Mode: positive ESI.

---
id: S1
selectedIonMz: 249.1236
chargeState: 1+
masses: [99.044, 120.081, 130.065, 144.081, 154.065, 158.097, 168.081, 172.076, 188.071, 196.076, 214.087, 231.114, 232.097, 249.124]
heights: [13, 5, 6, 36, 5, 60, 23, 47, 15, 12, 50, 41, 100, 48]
C13H17N2O3+; most likely C13H16N2O3 as [M+H]+. No structure assigned. Estimated probability 0.80. RT = 2.9 min.
Peaks: m/z 249.124 precursor | m/z 232.097 C13H14NO3+ loss of NH3 | m/z 231.114 C13H15N2O2+ loss of H2O | m/z 214.087 C13H12NO2+ loss of H2O + NH3 | m/z 196.076 C13H10NO+ loss of 2 H2O + NH3 | m/z 188.071 C11H10NO2+ loss of C2H7NO | m/z 172.076 C11H10NO+ loss of C2H7NO2 | m/z 168.081 C12H10N+ loss of CH7NO3 | m/z 158.097 C11H12N+ loss of C2H5NO3 | m/z 154.065 C11H8N+ loss of C2H9NO3 | m/z 144.081 C10H10N+ | m/z 130.065 C9H8N+ | m/z 120.081 C8H10N+ | m/z 99.044 C5H7O2+
Candidates for C13H16N2O3 [M+H]+, with the chance of each: 2-amino-3-[2-(2-hydroxyethyl)-1H-indol-3-yl]propanoic acid, NC(Cc1c(CCO)[nH]c2ccccc12)C(=O)O, p=0.19 | NC(CC12OCCC1Nc1ccccc12)C(=O)O, p=0.03 | NC(CC12CCOC1Nc1ccccc12)C(=O)O, p=0.03 | other, p=0.75

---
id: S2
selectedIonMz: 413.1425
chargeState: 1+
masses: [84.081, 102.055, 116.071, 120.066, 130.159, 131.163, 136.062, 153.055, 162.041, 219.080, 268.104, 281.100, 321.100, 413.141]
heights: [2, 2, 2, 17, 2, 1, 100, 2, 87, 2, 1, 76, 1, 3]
[M+H]+, C15H20N6O8, CC(O)C(NC(=O)Nc1ncnc2c1ncn2C1OC(CO)C(O)C1O)C(=O)O, N6-Threonylcarbamoyladenosine [level 2]. RT = 2.9 min.
Peaks: m/z 413.141 precursor | m/z 281.100 C10H13N6O4+ from *n1cnc2c(NC(=O)NC(C(=O)O)C(C)O)ncnc21 | m/z 162.041 C6H4N5O+ | m/z 136.062 C5H6N5+ protonated adenine | m/z 120.066 C4H10NO3+ from *NC(C(=O)O)C(C)O | m/z 102.055 C4H8NO2+

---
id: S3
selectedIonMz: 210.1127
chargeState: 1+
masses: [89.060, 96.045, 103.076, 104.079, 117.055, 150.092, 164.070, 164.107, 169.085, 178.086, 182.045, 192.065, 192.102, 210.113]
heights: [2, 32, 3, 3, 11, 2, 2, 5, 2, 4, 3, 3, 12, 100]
Composition C11H16NO3+; not identified further. Estimated probability 1.00. RT = 3.0 min.
Peaks: m/z 210.113 precursor | m/z 192.102 C11H14NO2+ loss of H2O | m/z 178.086 C10H12NO2+ loss of CH4O | m/z 169.085 C9H13O3+ loss of C2H3N | m/z 164.107 C10H14NO+ loss of CH2O2 | m/z 164.070 C9H10NO2+ loss of C2H6O | m/z 150.092 C9H12NO+ loss of C2H4O2 | m/z 117.055 C5H9O3+ loss of C6H7N | m/z 103.076 C5H11O2+ | m/z 96.045 C5H6NO+

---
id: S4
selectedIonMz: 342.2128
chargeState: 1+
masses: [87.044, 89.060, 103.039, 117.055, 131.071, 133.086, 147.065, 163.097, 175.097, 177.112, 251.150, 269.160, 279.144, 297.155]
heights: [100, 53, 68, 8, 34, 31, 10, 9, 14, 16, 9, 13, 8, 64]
C14H32NO8+; most likely C14H28O8 as [M+NH4]+. No structure assigned. Estimated probability 0.93. RT = 3.0 min.
Peaks: m/z 297.155 C12H25O8+ loss of C2H7N | m/z 279.144 C12H23O7+ loss of C2H9NO | m/z 269.160 C11H25O7+ loss of C3H7NO | m/z 251.150 C11H23O6+ loss of C3H9NO2 | m/z 177.112 C8H17O4+ | m/z 175.097 C8H15O4+ | m/z 163.097 C7H15O4+ | m/z 147.065 C6H11O4+ | m/z 131.071 C6H11O3+ | m/z 117.055 C5H9O3+ | m/z 103.039 C4H7O3+ | m/z 89.060 C4H9O2+ | m/z 87.044 C4H7O2+
Candidates for C14H28O8 [M+NH4]+, with the chance of each: CCOC(=O)COCCOCCOCCOCCOCCO, p=0.13 | formylmethyl hexaethylene glycol, O=CCOCCOCCOCCOCCOCCOCCO, p=0.09 | other, p=0.78

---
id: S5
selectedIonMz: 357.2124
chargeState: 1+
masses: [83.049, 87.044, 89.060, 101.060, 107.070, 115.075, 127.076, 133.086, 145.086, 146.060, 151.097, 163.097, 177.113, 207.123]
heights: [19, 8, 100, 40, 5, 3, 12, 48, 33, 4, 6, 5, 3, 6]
C15H33O9+; most likely C15H32O9 as [M+H]+. No structure assigned. Estimated probability 0.97. RT = 3.0 min.
Peaks: m/z 207.123 C9H19O5+ | m/z 163.097 C7H15O4+ | m/z 151.097 C6H15O4+ | m/z 145.086 C7H13O3+ | m/z 127.076 C7H11O2+ | m/z 107.070 C4H11O3+ | m/z 101.060 C5H9O2+ | m/z 89.060 C4H9O2+ | m/z 87.044 C4H7O2+ | m/z 83.049 C5H7O+
Candidates for C15H32O9 [M+H]+, with the chance of each: 1,3-bis[2-[2-(2-hydroxyethoxy)ethoxy]ethoxy]propan-2-ol, OCCOCCOCCOCC(O)COCCOCCOCCO, p=0.10 | OCCOCCOCCOCCOCC(O)COCCOCCO (in silico), p=0.07 | other, p=0.83

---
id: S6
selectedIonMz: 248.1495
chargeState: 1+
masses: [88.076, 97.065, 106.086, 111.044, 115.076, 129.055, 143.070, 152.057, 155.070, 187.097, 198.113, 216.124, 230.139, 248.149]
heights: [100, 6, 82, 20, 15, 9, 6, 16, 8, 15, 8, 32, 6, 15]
C11H22NO5+; most likely C11H21NO5 as [M+H]+. No structure assigned. Estimated probability 0.99. RT = 3.0 min.
Peaks: m/z 248.149 precursor | m/z 230.139 C11H20NO4+ loss of H2O | m/z 216.124 C10H18NO4+ loss of CH4O | m/z 198.113 C10H16NO3+ loss of CH6O2 | m/z 187.097 C9H15O4+ loss of C2H7NO | m/z 155.070 C8H11O3+ loss of C3H11NO2 | m/z 143.070 C7H11O3+ | m/z 129.055 C6H9O3+ | m/z 115.076 C6H11O2+ | m/z 111.044 C6H7O2+ | m/z 106.086 C4H12NO2+ | m/z 97.065 C6H9O+ | m/z 88.076 C4H10NO+
Candidates for C11H21NO5 [M+H]+, with the chance of each: 7-[bis(2-hydroxyethyl)amino]-7-oxoheptanoic acid, O=C(O)CCCCCC(=O)N(CCO)CCO, p=0.08 | O=C(O)CCCCCC(=O)OCCNCCO (in silico), p=0.06 | other, p=0.86

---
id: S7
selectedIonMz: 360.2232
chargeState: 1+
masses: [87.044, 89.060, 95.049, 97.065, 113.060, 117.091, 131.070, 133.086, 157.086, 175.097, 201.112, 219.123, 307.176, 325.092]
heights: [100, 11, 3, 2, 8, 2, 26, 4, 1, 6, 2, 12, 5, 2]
Composition C14H34NO9+; not identified further. This ion alone may not settle the call. Estimated probability 0.94. RT = 3.0 min.
Peaks: m/z 307.176 C14H27O7+ loss of 2 H2O + NH3 | m/z 175.097 C8H15O4+ | m/z 131.070 C6H11O3+ | m/z 113.060 C6H9O2+ | m/z 89.060 C4H9O2+ | m/z 87.044 C4H7O2+

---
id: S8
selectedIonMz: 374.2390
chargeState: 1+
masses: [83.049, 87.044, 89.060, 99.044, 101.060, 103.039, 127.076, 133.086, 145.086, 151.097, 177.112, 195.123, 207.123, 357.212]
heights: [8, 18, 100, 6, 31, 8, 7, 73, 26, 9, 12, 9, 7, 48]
C15H36NO9+; most likely C15H32O9 as [M+NH4]+. No structure assigned. Likely class: Glycerolipids. Estimated probability 0.97. RT = 3.0 min.
Peaks: m/z 357.212 C15H33O9+ loss of NH3 | m/z 195.123 C8H19O5+ | m/z 177.112 C8H17O4+ | m/z 151.097 C6H15O4+ | m/z 145.086 C7H13O3+ | m/z 127.076 C7H11O2+ | m/z 103.039 C4H7O3+ | m/z 101.060 C5H9O2+ | m/z 99.044 C5H7O2+ | m/z 89.060 C4H9O2+ | m/z 87.044 C4H7O2+ | m/z 83.049 C5H7O+
Candidates for C15H32O9 [M+NH4]+, with the chance of each: 1,3-bis[2-[2-(2-hydroxyethoxy)ethoxy]ethoxy]propan-2-ol, OCCOCCOCCOCC(O)COCCOCCOCCO, p=0.32 | OCCOCCOCC(COCCOCCO)OCCOCCO, p=0.07 | OCCOCCOCCOCCOCCOCCOCC(O)CO, p=0.04 | other, p=0.57

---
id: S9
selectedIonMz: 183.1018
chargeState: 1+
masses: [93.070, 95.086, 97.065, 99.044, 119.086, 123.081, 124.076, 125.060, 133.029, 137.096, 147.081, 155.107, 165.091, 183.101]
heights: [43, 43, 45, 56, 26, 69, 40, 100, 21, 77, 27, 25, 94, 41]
Composition C10H15O3+; not identified further. Estimated probability 1.00. RT = 3.1 min.
Peaks: m/z 183.101 precursor | m/z 165.091 C10H13O2+ loss of H2O | m/z 155.107 C9H15O2+ loss of CO | m/z 147.081 C10H11O+ loss of 2 H2O | m/z 137.096 C9H13O+ loss of CH2O2 | m/z 125.060 C7H9O2+ loss of C3H6O | m/z 123.081 C8H11O+ loss of C2H4O2 | m/z 119.086 C9H11+ loss of CH2O2 + H2O | m/z 99.044 C5H7O2+ loss of C5H8O | m/z 97.065 C6H9O+ loss of C4H6O2 | m/z 95.086 C7H11+ loss of C3H4O3 | m/z 93.070 C7H9+ loss of C3H6O3

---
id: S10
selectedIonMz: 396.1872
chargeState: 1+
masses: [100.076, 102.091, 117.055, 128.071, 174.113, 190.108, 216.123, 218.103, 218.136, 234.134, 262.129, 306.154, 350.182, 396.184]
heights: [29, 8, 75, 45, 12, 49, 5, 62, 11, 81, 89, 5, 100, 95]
No confident match or formula. RT = 3.2 min

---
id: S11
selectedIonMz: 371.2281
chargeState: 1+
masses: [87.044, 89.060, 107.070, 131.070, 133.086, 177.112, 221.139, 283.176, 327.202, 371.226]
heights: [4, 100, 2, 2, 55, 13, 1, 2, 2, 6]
Composition C16H35O9+; not identified further. Estimated probability 0.99. RT = 3.2 min.
Peaks: m/z 371.226 precursor | m/z 177.112 C8H17O4+ | m/z 89.060 C4H9O2+ | m/z 87.044 C4H7O2+

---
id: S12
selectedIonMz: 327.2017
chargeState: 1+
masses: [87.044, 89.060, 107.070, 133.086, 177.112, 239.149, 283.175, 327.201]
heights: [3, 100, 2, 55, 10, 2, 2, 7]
Composition C14H31O8+; not identified further. Estimated probability 1.00. RT = 3.2 min.
Peaks: m/z 327.201 precursor | m/z 177.112 C8H17O4+ | m/z 89.060 C4H9O2+

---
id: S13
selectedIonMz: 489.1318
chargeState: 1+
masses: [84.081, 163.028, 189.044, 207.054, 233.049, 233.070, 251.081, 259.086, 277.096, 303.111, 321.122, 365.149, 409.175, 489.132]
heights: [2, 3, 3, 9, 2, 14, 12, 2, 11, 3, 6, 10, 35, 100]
Unknown. RT = 3.2 min

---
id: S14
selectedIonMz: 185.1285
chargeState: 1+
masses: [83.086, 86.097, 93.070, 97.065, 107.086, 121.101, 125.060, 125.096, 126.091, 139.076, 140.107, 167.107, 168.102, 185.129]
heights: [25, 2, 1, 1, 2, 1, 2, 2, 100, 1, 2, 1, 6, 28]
Composition C9H17N2O2+; not identified further. Estimated probability 1.00. RT = 3.2 min.
Peaks: m/z 185.129 precursor | m/z 168.102 C9H14NO2+ loss of NH3 | m/z 126.091 C7H12NO+ loss of C2H5NO | m/z 83.086 C6H11+

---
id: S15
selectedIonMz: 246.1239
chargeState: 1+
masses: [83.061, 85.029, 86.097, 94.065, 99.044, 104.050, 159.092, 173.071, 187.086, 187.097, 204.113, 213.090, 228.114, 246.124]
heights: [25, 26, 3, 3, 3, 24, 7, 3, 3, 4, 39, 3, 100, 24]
4-Acetamidoantipyrine, C13H15N3O2, [M+H]+, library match (level 2). SMILES c1ccccc1-n1c(=O)c(NC(C)=O)c(C)n1C. RT = 3.2 min.
Peaks: m/z 246.124 precursor | m/z 228.114 C13H14N3O+ loss of H2O | m/z 204.113 C11H14N3O+ loss of C2H2O | m/z 173.071 C10H9N2O+ loss of C3H7NO | m/z 159.092 C10H11N2+ loss of C3H5NO2 | m/z 104.050 C7H6N+ | m/z 94.065 C6H8N+ | m/z 83.061 C4H7N2+

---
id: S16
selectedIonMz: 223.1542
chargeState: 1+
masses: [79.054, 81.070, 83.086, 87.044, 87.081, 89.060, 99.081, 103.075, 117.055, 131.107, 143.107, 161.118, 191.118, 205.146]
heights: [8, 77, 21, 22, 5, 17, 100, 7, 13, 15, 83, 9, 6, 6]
C10H23O5+; most likely C10H22O5 as [M+H]+. No structure assigned. Estimated probability 1.00. RT = 3.2 min.
Peaks: m/z 161.118 C8H17O3+ loss of C2H6O2 | m/z 143.107 C8H15O2+ loss of C2H8O3 | m/z 131.107 C7H15O2+ loss of C3H8O3 | m/z 117.055 C5H9O3+ | m/z 103.075 C5H11O2+ | m/z 99.081 C6H11O+ | m/z 89.060 C4H9O2+ | m/z 87.081 C5H11O+ | m/z 87.044 C4H7O2+ | m/z 83.086 C6H11+ | m/z 81.070 C6H9+ | m/z 79.054 C6H7+

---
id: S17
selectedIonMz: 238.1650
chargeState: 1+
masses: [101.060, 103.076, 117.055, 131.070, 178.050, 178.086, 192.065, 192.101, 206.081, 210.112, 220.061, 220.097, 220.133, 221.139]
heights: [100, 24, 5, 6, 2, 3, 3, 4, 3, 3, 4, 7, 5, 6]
C10H24NO5+; most likely C10H20O5 as [M+NH4]+. No structure assigned. Estimated probability 0.97. RT = 3.3 min.
Peaks: m/z 221.139 C10H21O5+ loss of NH3 | m/z 117.055 C5H9O3+ | m/z 103.076 C5H11O2+ | m/z 101.060 C5H9O2+
Candidates for C10H20O5 [M+NH4]+, with the chance of each: ethyl 3-[2-(2-methoxyethoxy)ethoxy]propanoate, CCOC(=O)CCOCCOCCOC, p=0.06 | 1-[2-[2-(2-methoxyethoxy)ethoxy]ethoxy]propan-2-one, COCCOCCOCCOCC(C)=O (in silico), p=0.04 | other, p=0.90

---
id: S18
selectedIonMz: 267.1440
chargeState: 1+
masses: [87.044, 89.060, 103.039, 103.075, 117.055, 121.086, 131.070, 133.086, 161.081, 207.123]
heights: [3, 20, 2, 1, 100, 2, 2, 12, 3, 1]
Composition C11H23O7+; not identified further. Estimated probability 1.00. RT = 3.3 min.
Peaks: m/z 117.055 C5H9O3+ | m/z 89.060 C4H9O2+

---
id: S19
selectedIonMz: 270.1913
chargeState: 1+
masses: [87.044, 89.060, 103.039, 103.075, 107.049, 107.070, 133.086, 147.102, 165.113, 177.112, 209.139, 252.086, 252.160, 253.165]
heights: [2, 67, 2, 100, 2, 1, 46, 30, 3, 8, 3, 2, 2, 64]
Best structure, with high confidence: 2,5,8,11,14-Pentaoxahexadecan-16-ol, COCCOCCOCCOCCOCCO (C11H24O6, [M+NH4]+). Estimated probability 0.95. RT = 3.3 min.
Peaks: m/z 253.165 C11H25O6+ loss of NH3 | m/z 177.112 C8H17O4+ loss of C3H11NO2 | m/z 147.102 C7H15O3+ from *CCOCCOCCOC | m/z 103.075 C5H11O2+ from *CCOCCOC | m/z 89.060 C4H9O2+
Candidates for C11H24O6 [M+NH4]+, with the chance of each: 2,5,8,11,14-Pentaoxahexadecan-16-ol, COCCOCCOCCOCCOCCO, p=0.95 | other, p=0.05

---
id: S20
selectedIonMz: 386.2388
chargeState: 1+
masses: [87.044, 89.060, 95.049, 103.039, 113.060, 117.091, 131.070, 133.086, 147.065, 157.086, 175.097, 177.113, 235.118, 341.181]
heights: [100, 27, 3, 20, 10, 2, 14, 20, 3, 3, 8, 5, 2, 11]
C16H36NO9+; most likely C16H32O9 as [M+NH4]+. No structure assigned. Estimated probability 0.95. RT = 3.3 min.
Peaks: m/z 341.181 C14H29O9+ loss of C2H7N | m/z 177.113 C8H17O4+ | m/z 175.097 C8H15O4+ | m/z 131.070 C6H11O3+ | m/z 113.060 C6H9O2+ | m/z 103.039 C4H7O3+ | m/z 89.060 C4H9O2+ | m/z 87.044 C4H7O2+
Candidates for C16H32O9 [M+NH4]+, with the chance of each: CCOC(=O)COCCOCCOCCOCCOCCOCCO, p=0.16 | other, p=0.84

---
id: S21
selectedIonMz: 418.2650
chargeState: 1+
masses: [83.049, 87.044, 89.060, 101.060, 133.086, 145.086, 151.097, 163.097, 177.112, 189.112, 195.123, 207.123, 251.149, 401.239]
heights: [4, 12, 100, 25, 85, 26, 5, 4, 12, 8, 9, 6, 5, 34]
C17H40NO10+; most likely C17H36O10 as [M+NH4]+. No structure assigned. Estimated probability 1.00. RT = 3.3 min.
Peaks: m/z 401.239 C17H37O10+ loss of NH3 | m/z 207.123 C9H19O5+ | m/z 195.123 C8H19O5+ | m/z 189.112 C9H17O4+ | m/z 177.112 C8H17O4+ | m/z 163.097 C7H15O4+ | m/z 151.097 C6H15O4+ | m/z 145.086 C7H13O3+ | m/z 101.060 C5H9O2+ | m/z 89.060 C4H9O2+ | m/z 87.044 C4H7O2+
Candidates for C17H36O10 [M+NH4]+, with the chance of each: OCCOCCOCCOCCOCCOCC(O)COCCOCCO (in silico), p=0.08 | OCCOCCOCCOCCOCC(O)COCCOCCOCCO (in silico), p=0.07 | other, p=0.85

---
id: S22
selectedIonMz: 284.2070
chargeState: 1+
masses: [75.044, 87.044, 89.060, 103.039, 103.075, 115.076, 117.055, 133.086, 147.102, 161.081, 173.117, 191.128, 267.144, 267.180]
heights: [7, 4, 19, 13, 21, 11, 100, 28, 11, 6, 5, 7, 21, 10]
Composition C12H30NO6+; not identified further. This ion alone may not settle the call. Estimated probability 0.95. RT = 3.4 min.
Peaks: m/z 267.180 C12H27O6+ loss of NH3 | m/z 191.128 C9H19O4+ loss of C3H11NO2 | m/z 173.117 C9H17O3+ | m/z 147.102 C7H15O3+ | m/z 117.055 C5H9O3+ | m/z 115.076 C6H11O2+ | m/z 103.075 C5H11O2+ | m/z 103.039 C4H7O3+ | m/z 89.060 C4H9O2+ | m/z 87.044 C4H7O2+ | m/z 75.044 C3H7O2+

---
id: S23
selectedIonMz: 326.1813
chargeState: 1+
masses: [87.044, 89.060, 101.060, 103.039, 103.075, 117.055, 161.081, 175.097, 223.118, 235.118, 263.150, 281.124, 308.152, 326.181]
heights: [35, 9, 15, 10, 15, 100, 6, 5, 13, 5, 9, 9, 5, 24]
C13H28NO8+; most likely C13H24O8 as [M+NH4]+. No structure assigned. Estimated probability 0.92. RT = 3.4 min.
Peaks: m/z 326.181 precursor | m/z 281.124 C11H21O8+ loss of C2H7N | m/z 263.150 C12H23O6+ loss of CH5NO2 | m/z 235.118 C10H19O6+ loss of C3H9NO2 | m/z 223.118 C9H19O6+ | m/z 175.097 C8H15O4+ | m/z 161.081 C7H13O4+ | m/z 117.055 C5H9O3+ | m/z 103.075 C5H11O2+ | m/z 103.039 C4H7O3+ | m/z 101.060 C5H9O2+ | m/z 89.060 C4H9O2+ | m/z 87.044 C4H7O2+

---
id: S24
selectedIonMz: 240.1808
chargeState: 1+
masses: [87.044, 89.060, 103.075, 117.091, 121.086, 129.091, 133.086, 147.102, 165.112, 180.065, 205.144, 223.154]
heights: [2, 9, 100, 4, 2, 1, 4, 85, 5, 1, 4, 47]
Best structure, with high confidence: Tetraglyme, COCCOCCOCCOCCOC (C10H22O5, [M+NH4]+). Estimated probability 0.95. RT = 3.4 min.
Peaks: m/z 223.154 C10H23O5+ loss of NH3 | m/z 205.144 C10H21O4+ loss of H2O + NH3 | m/z 165.112 C7H17O4+ from *OCCOCCOCCOC | m/z 147.102 C7H15O3+ from *CCOCCOCCOC | m/z 103.075 C5H11O2+ from *CCOCCOC | m/z 89.060 C4H9O2+ from *COCCOC
Candidates for C10H22O5 [M+NH4]+, with the chance of each: Tetraglyme, COCCOCCOCCOCCOC, p=0.95 | other, p=0.05

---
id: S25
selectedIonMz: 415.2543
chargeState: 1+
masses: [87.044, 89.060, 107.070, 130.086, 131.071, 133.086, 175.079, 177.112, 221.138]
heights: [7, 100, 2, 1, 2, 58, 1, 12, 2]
Formula C18H38O10, ion [M+H]+. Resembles Nonaethylene glycol (OCCOCCOCCOCCOCCOCCOCCOCCOCCO) but not peak for peak; possibly an isomer. RT = 3.4 min.
Peaks: m/z 221.138 C10H21O5+ | m/z 177.112 C8H17O4+ | m/z 131.071 C6H11O3+ | m/z 107.070 C4H11O3+ | m/z 89.060 C4H9O2+ | m/z 87.044 C4H7O2+

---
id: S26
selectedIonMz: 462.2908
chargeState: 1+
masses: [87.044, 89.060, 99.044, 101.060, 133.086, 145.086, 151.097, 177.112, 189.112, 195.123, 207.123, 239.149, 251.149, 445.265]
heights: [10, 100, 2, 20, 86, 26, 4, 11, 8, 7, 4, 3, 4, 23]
Level 3: related to the [M+NH4]+ ion of undecaethylene glycol, OCCOCCOCCOCCOCCOCCOCCOCCOCCOCCOCCO, with -C3H6O (-58.0419 Da). So [M+NH4]+ of C19H40O11. The link is tentative. RT = 3.6 min.
Peaks: m/z 445.265 C19H41O11+ loss of NH3 | m/z 177.112 C8H17O4+ | m/z 89.060 C4H9O2+ | m/z 87.044 C4H7O2+

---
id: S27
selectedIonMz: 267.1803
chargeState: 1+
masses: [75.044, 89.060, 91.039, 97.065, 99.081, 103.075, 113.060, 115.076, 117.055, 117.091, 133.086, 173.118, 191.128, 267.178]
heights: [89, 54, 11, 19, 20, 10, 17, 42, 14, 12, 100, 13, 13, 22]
C12H27O6+; most likely C12H26O6 as [M+H]+. No structure assigned. Estimated probability 0.99. RT = 3.6 min.
Peaks: m/z 267.178 precursor | m/z 191.128 C9H19O4+ loss of C3H8O2 | m/z 173.118 C9H17O3+ loss of C3H10O3 | m/z 117.091 C6H13O2+ | m/z 117.055 C5H9O3+ | m/z 115.076 C6H11O2+ | m/z 113.060 C6H9O2+ | m/z 103.075 C5H11O2+ | m/z 99.081 C6H11O+ | m/z 97.065 C6H9O+ | m/z 91.039 C3H7O3+ | m/z 89.060 C4H9O2+ | m/z 75.044 C3H7O2+

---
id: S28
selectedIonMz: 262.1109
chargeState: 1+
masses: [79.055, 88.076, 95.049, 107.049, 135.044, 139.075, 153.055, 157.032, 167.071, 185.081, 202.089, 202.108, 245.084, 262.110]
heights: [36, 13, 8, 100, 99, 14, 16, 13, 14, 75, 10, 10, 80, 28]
Composition C11H20NO4S+; not identified further. Estimated probability 0.94. RT = 3.6 min.
Peaks: m/z 262.110 precursor | m/z 245.084 C11H17O4S+ loss of NH3 | m/z 202.108 C9H16NO4+ loss of C2H4S | m/z 202.089 C9H16NO2S+ loss of C2H4O2 | m/z 185.081 C9H13O4+ loss of C2H7NS | m/z 167.071 C9H11O3+ loss of C2H9NOS | m/z 157.032 C7H9O2S+ | m/z 153.055 C8H9O3+ | m/z 139.075 C8H11O2+ | m/z 135.044 C8H7O2+ | m/z 107.049 C7H7O+ | m/z 95.049 C6H7O+ | m/z 79.055 C6H7+

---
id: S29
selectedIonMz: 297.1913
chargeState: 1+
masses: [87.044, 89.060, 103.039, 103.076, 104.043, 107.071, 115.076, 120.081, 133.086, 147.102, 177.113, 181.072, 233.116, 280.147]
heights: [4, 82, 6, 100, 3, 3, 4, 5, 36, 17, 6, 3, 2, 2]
C13H29O7+; most likely C13H28O7 as [M+H]+. No structure assigned. Estimated probability 0.98. RT = 3.6 min.
Peaks: m/z 177.113 C8H17O4+ | m/z 147.102 C7H15O3+ | m/z 115.076 C6H11O2+ | m/z 103.076 C5H11O2+ | m/z 103.039 C4H7O3+ | m/z 89.060 C4H9O2+
Candidates for C13H28O7 [M+H]+, with the chance of each: hexaethylene glycol monomethyl ether, COCCOCCOCCOCCOCCOCCO, p=0.46 | other, p=0.54

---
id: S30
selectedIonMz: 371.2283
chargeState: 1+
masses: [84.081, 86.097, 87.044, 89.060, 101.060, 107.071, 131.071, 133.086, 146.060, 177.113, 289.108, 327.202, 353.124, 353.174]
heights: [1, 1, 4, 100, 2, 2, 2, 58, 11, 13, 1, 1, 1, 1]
Composition C16H35O9+; not identified further. May be an in-source fragment. Estimated probability 0.99. RT = 3.6 min.
Peaks: m/z 177.113 C8H17O4+ | m/z 89.060 C4H9O2+ | m/z 87.044 C4H7O2+

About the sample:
Source given for the study: environmental samples
MS platform: Q Exactive
Material: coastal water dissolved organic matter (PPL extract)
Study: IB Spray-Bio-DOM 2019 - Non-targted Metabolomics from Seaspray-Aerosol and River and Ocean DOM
